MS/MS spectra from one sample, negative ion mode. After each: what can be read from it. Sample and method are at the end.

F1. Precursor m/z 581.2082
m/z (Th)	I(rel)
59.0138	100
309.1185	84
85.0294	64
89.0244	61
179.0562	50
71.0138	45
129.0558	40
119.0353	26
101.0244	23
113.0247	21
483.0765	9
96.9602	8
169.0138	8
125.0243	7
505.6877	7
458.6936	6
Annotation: Ion formula C24H37O16-; adduct and structure open. CE 27.5.
Peak assignments: 59.0138 C2H3O2-; 71.0138 C3H3O2-; 85.0294 C4H5O2-; 89.0244 C3H5O3-; 101.0244 C4H5O3-; 113.0247 C5H5O3-; 119.0353 C4H7O4-; 125.0243 C6H5O3-; 129.0558 C6H9O3-; 169.0138 C7H5O5-; 179.0562 C6H11O6-; 309.1185 C12H21O9-

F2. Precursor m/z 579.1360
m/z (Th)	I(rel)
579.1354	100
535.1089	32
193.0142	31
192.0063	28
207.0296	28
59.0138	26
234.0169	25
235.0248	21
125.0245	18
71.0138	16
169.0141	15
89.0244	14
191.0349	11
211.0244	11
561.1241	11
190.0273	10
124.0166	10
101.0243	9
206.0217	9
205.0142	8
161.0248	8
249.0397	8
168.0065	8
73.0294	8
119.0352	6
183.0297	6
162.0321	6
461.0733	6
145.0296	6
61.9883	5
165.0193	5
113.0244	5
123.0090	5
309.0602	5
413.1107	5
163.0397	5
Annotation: Ion formula C26H27O15-; adduct and structure open. CE 27.5.
Peak assignments: 59.0138 C2H3O2-; 71.0138 C3H3O2-; 73.0294 C3H5O2-; 89.0244 C3H5O3-; 101.0243 C4H5O3-; 113.0244 C5H5O3-; 119.0352 C4H7O4-; 124.0166 C6H4O3-•; 125.0245 C6H5O3-; 145.0296 C9H5O2-; 161.0248 C9H5O3-; 162.0321 C9H6O3-•; 163.0397 C9H7O3-; 165.0193 C8H5O4-; 168.0065 C7H4O5-•; 169.0141 C7H5O5-; 183.0297 C8H7O5-; 190.0273 C10H6O4-•; 191.0349 C10H7O4-; 193.0142 C9H5O5-; 206.0217 C10H6O5-•; 207.0296 C10H7O5-; 211.0244 C9H7O6-; 234.0169 C11H6O6-•; 235.0248 C11H7O6-; 249.0397 C12H9O6-; 461.0733 C21H17O12-; 535.1089 C24H23O14-; 561.1241 C26H25O14-; 579.1354 C26H27O15- (precursor)

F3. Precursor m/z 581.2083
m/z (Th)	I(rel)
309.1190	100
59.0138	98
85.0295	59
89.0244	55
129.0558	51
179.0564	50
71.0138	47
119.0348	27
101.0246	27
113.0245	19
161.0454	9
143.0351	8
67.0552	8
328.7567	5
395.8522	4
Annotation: Ion formula C24H37O16-; adduct and structure open. CE 27.5.
Peak assignments: 59.0138 C2H3O2-; 67.0552 C5H7-; 71.0138 C3H3O2-; 85.0295 C4H5O2-; 89.0244 C3H5O3-; 101.0246 C4H5O3-; 113.0245 C5H5O3-; 119.0348 C4H7O4-; 129.0558 C6H9O3-; 143.0351 C6H7O4-; 161.0454 C6H9O5-; 179.0564 C6H11O6-; 309.1190 C12H21O9-

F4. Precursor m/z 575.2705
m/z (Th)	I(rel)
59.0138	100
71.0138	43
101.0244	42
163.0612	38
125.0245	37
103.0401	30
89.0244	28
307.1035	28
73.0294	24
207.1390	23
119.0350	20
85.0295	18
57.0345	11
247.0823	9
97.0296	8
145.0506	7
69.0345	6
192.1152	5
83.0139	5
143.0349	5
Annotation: Ion formula C27H43O13-; adduct and structure open. CE 27.5.
Peak assignments: 57.0345 C3H5O-; 59.0138 C2H3O2-; 69.0345 C4H5O-; 71.0138 C3H3O2-; 73.0294 C3H5O2-; 83.0139 C4H3O2-; 85.0295 C4H5O2-; 89.0244 C3H5O3-; 97.0296 C5H5O2-; 101.0244 C4H5O3-; 103.0401 C4H7O3-; 119.0350 C4H7O4-; 125.0245 C6H5O3-; 143.0349 C6H7O4-; 145.0506 C6H9O4-; 163.0612 C6H11O5-; 207.1390 C13H19O2-; 247.0823 C10H15O7-; 307.1035 C12H19O9-

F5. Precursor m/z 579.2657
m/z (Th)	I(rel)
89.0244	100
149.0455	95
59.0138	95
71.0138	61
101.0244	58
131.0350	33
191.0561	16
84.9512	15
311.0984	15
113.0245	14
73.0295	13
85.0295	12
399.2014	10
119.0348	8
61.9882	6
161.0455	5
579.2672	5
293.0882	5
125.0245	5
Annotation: Ion formula C26H43O14-; adduct and structure open. CE 27.5.
Peak assignments: 59.0138 C2H3O2-; 71.0138 C3H3O2-; 73.0295 C3H5O2-; 85.0295 C4H5O2-; 89.0244 C3H5O3-; 101.0244 C4H5O3-; 113.0245 C5H5O3-; 119.0348 C4H7O4-; 125.0245 C6H5O3-; 131.0350 C5H7O4-; 149.0455 C5H9O5-; 161.0455 C6H9O5-; 191.0561 C7H11O6-; 293.0882 C11H17O9-; 311.0984 C11H19O10-; 399.2014 C20H31O8-; 579.2672 C26H43O14- (precursor)

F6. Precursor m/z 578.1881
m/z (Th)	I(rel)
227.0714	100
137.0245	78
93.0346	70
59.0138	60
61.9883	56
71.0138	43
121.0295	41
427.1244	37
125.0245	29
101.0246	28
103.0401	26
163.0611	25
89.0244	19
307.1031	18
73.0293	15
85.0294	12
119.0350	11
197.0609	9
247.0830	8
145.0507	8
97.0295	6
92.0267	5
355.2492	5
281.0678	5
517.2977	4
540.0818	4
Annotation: Best ion formula, uncertain: C27H32NO13-. CE 27.5.
Peak assignments: 59.0138 C2H3O2-; 71.0138 C3H3O2-; 73.0293 C3H5O2-; 85.0294 C4H5O2-; 89.0244 C3H5O3-; 93.0346 C6H5O-; 97.0295 C5H5O2-; 101.0246 C4H5O3-; 103.0401 C4H7O3-; 119.0350 C4H7O4-; 121.0295 C7H5O2-; 125.0245 C6H5O3-; 137.0245 C7H5O3-; 145.0507 C6H9O4-; 163.0611 C6H11O5-; 197.0609 C13H9O2-; 227.0714 C14H11O3-; 247.0830 C10H15O7-; 281.0678 C13H13O7-; 307.1031 C12H19O9-; 427.1244 C19H23O11-

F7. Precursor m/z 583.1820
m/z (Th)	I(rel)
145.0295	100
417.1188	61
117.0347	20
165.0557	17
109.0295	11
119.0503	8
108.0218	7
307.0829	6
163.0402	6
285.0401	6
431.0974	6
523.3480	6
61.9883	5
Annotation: C30H31O12-; most likely C30H32O12 as [M-H]-. No structure assigned. CE 27.5.
Peak assignments: 109.0295 C6H5O2-; 117.0347 C8H5O-; 119.0503 C8H7O-; 145.0295 C9H5O2-; 163.0402 C9H7O3-; 165.0557 C9H9O3-; 285.0401 C15H9O6-; 307.0829 C15H15O7-; 417.1188 C21H21O9-; 431.0974 C21H19O10-

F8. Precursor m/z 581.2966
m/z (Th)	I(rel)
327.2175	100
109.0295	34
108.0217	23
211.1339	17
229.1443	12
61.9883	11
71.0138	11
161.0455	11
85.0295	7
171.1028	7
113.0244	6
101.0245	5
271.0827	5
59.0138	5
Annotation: Best ion formula, uncertain: C30H45O11-. CE 27.5.
Peak assignments: 59.0138 C2H3O2-; 71.0138 C3H3O2-; 85.0295 C4H5O2-; 101.0245 C4H5O3-; 108.0217 C6H4O2-•; 109.0295 C6H5O2-; 113.0244 C5H5O3-; 161.0455 C6H9O5-; 171.1028 C9H15O3-; 211.1339 C12H19O3-; 229.1443 C12H21O4-; 271.0827 C12H15O7-; 327.2175 C18H31O5-

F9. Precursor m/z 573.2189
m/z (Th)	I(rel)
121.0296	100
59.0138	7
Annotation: Best ion formula, uncertain: C26H37O14-. CE 27.5.
Peak assignments: 59.0138 C2H3O2-; 121.0296 C7H5O2-

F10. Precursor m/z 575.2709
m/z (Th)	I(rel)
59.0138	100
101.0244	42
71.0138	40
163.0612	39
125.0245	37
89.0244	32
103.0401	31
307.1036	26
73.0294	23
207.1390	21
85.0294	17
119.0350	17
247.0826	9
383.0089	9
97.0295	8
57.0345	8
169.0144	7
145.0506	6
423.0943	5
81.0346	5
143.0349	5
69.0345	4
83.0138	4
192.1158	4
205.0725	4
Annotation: Ion formula C27H43O13-; adduct and structure open. CE 27.5.
Peak assignments: 57.0345 C3H5O-; 59.0138 C2H3O2-; 69.0345 C4H5O-; 71.0138 C3H3O2-; 73.0294 C3H5O2-; 81.0346 C5H5O-; 83.0138 C4H3O2-; 85.0294 C4H5O2-; 89.0244 C3H5O3-; 97.0295 C5H5O2-; 101.0244 C4H5O3-; 103.0401 C4H7O3-; 119.0350 C4H7O4-; 125.0245 C6H5O3-; 143.0349 C6H7O4-; 145.0506 C6H9O4-; 163.0612 C6H11O5-; 169.0144 C7H5O5-; 205.0725 C8H13O6-; 207.1390 C13H19O2-; 247.0826 C10H15O7-; 307.1036 C12H19O9-

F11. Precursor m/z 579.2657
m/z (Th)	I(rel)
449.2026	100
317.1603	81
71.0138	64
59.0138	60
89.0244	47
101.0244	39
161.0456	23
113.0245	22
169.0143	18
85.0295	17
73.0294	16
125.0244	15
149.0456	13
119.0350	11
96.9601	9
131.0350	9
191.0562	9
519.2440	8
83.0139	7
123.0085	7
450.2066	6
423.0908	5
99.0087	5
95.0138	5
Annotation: Ion formula C26H43O14-; adduct and structure open. CE 27.5.
Peak assignments: 59.0138 C2H3O2-; 71.0138 C3H3O2-; 73.0294 C3H5O2-; 83.0139 C4H3O2-; 85.0295 C4H5O2-; 89.0244 C3H5O3-; 95.0138 C5H3O2-; 99.0087 C4H3O3-; 101.0244 C4H5O3-; 113.0245 C5H5O3-; 119.0350 C4H7O4-; 125.0244 C6H5O3-; 131.0350 C5H7O4-; 149.0456 C5H9O5-; 161.0456 C6H9O5-; 169.0143 C7H5O5-; 191.0562 C7H11O6-; 317.1603 C15H25O7-; 449.2026 C20H33O11-; 519.2440 C24H39O12-

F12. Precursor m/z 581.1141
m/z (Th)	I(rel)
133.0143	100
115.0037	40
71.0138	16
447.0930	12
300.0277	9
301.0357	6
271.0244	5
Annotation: Best ion formula, uncertain: C25H25O16-. CE 27.5.
Peak assignments: 71.0138 C3H3O2-; 115.0037 C4H3O4-; 133.0143 C4H5O5-; 301.0357 C15H9O7-; 447.0930 C21H19O11-

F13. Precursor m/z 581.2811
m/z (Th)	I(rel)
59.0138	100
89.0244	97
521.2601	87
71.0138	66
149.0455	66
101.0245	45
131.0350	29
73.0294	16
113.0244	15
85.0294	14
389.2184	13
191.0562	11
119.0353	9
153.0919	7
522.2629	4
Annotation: C26H45O14-; most likely C24H42O12 as [M+CH3COO]-. No structure assigned. CE 27.5.
Peak assignments: 59.0138 C2H3O2-; 71.0138 C3H3O2-; 73.0294 C3H5O2-; 85.0294 C4H5O2-; 89.0244 C3H5O3-; 101.0245 C4H5O3-; 113.0244 C5H5O3-; 119.0353 C4H7O4-; 131.0350 C5H7O4-; 149.0455 C5H9O5-; 153.0919 C9H13O2-; 191.0562 C7H11O6-; 389.2184 C19H33O8-; 521.2601 C24H41O12-

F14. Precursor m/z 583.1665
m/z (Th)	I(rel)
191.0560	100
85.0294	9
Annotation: Best ion formula, uncertain: C26H31O15-. CE 27.5.
Peak assignments: 85.0294 C4H5O2-; 191.0560 C7H11O6-

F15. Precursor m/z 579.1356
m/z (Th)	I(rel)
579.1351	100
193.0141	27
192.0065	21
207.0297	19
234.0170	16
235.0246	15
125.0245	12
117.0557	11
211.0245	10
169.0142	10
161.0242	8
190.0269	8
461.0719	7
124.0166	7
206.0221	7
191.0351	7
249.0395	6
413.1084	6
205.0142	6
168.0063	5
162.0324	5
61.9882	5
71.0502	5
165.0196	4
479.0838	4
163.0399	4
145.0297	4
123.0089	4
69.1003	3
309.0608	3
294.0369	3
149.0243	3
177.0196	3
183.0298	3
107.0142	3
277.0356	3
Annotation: Ion formula C26H27O15-; adduct and structure open. CE 27.5.
Peak assignments: 71.0502 C4H7O-; 117.0557 C5H9O3-; 124.0166 C6H4O3-•; 125.0245 C6H5O3-; 145.0297 C9H5O2-; 149.0243 C8H5O3-; 161.0242 C9H5O3-; 162.0324 C9H6O3-•; 163.0399 C9H7O3-; 165.0196 C8H5O4-; 168.0063 C7H4O5-•; 169.0142 C7H5O5-; 177.0196 C9H5O4-; 183.0298 C8H7O5-; 190.0269 C10H6O4-•; 191.0351 C10H7O4-; 193.0141 C9H5O5-; 206.0221 C10H6O5-•; 207.0297 C10H7O5-; 211.0245 C9H7O6-; 234.0170 C11H6O6-•; 235.0246 C11H7O6-; 277.0356 C13H9O7-; 309.0608 C14H13O8-; 413.1084 C18H21O11-; 461.0719 C21H17O12-; 479.0838 C21H19O13-; 579.1351 C26H27O15- (precursor)

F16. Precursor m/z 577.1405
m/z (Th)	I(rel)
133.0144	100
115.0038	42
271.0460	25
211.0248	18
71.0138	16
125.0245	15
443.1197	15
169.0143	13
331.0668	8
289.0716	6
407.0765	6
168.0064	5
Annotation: Best ion formula, uncertain: C23H29O17-. CE 27.5.
Peak assignments: 71.0138 C3H3O2-; 115.0038 C4H3O4-; 125.0245 C6H5O3-; 133.0144 C4H5O5-; 169.0143 C7H5O5-; 211.0248 C9H7O6-; 271.0460 C11H11O8-; 289.0716 C15H13O6-; 331.0668 C13H15O10-; 443.1197 C19H23O12-

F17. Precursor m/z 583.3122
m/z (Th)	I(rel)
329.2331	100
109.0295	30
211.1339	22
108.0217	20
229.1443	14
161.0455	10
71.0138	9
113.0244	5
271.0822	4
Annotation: Best ion formula, uncertain: C30H47O11-. CE 27.5.
Peak assignments: 71.0138 C3H3O2-; 108.0217 C6H4O2-•; 109.0295 C6H5O2-; 113.0244 C5H5O3-; 161.0455 C6H9O5-; 211.1339 C12H19O3-; 229.1443 C12H21O4-; 271.0822 C12H15O7-; 329.2331 C18H33O5-

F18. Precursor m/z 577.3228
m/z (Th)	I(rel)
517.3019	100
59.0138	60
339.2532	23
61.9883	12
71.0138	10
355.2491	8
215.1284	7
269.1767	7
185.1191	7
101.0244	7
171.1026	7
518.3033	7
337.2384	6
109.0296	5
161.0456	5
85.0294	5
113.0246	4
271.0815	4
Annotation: Ion formula C28H49O12-; adduct and structure open. CE 27.5.
Peak assignments: 59.0138 C2H3O2-; 71.0138 C3H3O2-; 85.0294 C4H5O2-; 101.0244 C4H5O3-; 109.0296 C6H5O2-; 113.0246 C5H5O3-; 161.0456 C6H9O5-; 171.1026 C9H15O3-; 185.1191 C10H17O3-; 215.1284 C11H19O4-; 269.1767 C15H25O4-; 271.0815 C12H15O7-; 337.2384 C20H33O4-; 339.2532 C20H35O4-; 355.2491 C20H35O5-; 517.3019 C26H45O10-

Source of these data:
Study organism: Bergenia purpurascens
MS platform: Q Exactive
Data set: Reference metabolome of Bergenia purpurascens, several tissues, redundant spectra removed
